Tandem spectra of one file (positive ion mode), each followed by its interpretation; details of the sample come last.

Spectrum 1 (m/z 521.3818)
++++ over 60% | 521.3812 [precursor]
+++ 25 to 60% | 383.3170 [C23H43O4+]
++ 5 to 25% | 271.1892 [C13H28NaO4+], 299.2221 [C17H31O4+], 321.2032 [C17H30NaO4+], 327.2535 [C19H35O4+], 355.2823 [C19H40NaO4+], 384.3210, 405.3026
+ up to 5% | 99.0816 [C6H11O+], 127.1122 [C8H15O+], 155.1440 [C10H19O+], 183.1752 [C12H23O+], 208.2041, 270.3134, 293.1725 [C15H26NaO4+], 406.3028, 411.3456 [C23H48NaO4+]
Which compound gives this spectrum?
C29H54NaO6+; most likely C29H54O6 as [M+Na]+. No structure assigned. Class: Glycerolipids. It comes off at 10.8 min.

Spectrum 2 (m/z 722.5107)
++++ over 60% | 359.2577 [C23H35O3+]
+++ 25 to 60% | 360.2608
++ 5 to 25% | 95.0858 [C7H11+], 107.0858 [C8H11+], 119.0849 [C9H11+], 121.1020 [C9H13+], 131.0852 [C10H11+], 133.1006 [C10H13+], 147.1173 [C11H15+], 184.0732, 201.1628, 266.2839 [C18H36N+], 279.2677, 328.2619, 364.2606 [C18H39NO4P+], 365.2648, 581.4910, 582.4951
Identity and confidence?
The ion is C41H73NO7P+. Class: Glycerophospholipids. It comes off at 11.4 min.

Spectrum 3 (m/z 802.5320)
++++ over 60% | 184.0734
++ 5 to 25% | 146.9823 [C2H5NaO4P+], 619.4708, 743.4625 [C41H69NaO8P+ loss of C3H9N], 802.5359 [precursor]
+ up to 5% | 185.0751, 620.4749, 744.4673
Which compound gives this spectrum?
The ion is C44H78NNaO8P+. Class: Glycerophospholipids. It comes off at 11.6 min.

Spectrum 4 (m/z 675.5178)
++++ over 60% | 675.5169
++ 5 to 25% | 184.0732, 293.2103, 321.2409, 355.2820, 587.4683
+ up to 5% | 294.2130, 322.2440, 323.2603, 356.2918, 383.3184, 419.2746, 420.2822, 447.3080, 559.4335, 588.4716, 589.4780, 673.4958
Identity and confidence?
Not annotated. It comes off at 11.6 min.

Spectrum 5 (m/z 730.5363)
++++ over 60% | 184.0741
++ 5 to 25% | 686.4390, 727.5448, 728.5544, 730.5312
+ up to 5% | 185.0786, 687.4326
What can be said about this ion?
PC 32:2, C40H76NO8P, [M+H]+; phosphatidylcholine by its class-specific fragments. It comes off at 11.8 min.

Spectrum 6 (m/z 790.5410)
++++ over 60% | 184.0735, 649.5197 [C43H69O4+]
+++ 25 to 60% | 650.5242
++ 5 to 25% | 339.2924, 651.5246, 728.4697
+ up to 5% | 185.0759, 265.2551, 354.2818, 787.5418
Best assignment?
The ion is C45H77NO8P+. Class: Glycerophospholipids. It comes off at 12.2 min.

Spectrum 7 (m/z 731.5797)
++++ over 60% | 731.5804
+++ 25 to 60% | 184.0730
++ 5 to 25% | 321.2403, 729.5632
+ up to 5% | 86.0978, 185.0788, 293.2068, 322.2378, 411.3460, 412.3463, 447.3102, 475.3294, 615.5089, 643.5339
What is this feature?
Unknown. It comes off at 12.9 min.

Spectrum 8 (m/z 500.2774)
++++ over 60% | 359.2582 [C23H35O3+]
+++ 25 to 60% | 360.2618
++ 5 to 25% | 93.0712, 95.0867 [C7H11+], 105.0702 [C8H9+], 107.0857 [C8H11+], 117.0686, 119.0854 [C9H11+], 121.1009 [C9H13+], 129.0550 [C6H9O3+], 131.0849 [C10H11+], 133.1012 [C10H13+], 145.1018 [C11H13+], 147.1163 [C11H15+], 159.1166 [C12H15+], 201.1643 [C15H21+], 328.2634 [C22H34NO+], 361.2742 [C23H37O3+]
What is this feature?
lysophosphatidylethanolamine; LPE 20:5; C25H42NO7P; [M+H]+. The chain is known only by its carbons and double bonds. It comes off at 13.2 min.

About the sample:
Source given for the study: food metagenome
MS platform: maXis
Study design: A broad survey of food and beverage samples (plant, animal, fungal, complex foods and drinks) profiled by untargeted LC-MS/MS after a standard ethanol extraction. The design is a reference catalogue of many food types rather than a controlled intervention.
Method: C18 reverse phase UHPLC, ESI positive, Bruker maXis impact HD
Material: Lobster_cooked_NS_as_to_cooking_method
Setting: solid material, frozen
Extract: ethanol-water (19:1)
Project: GFOP - Food - Beverage - Data set 1
Repository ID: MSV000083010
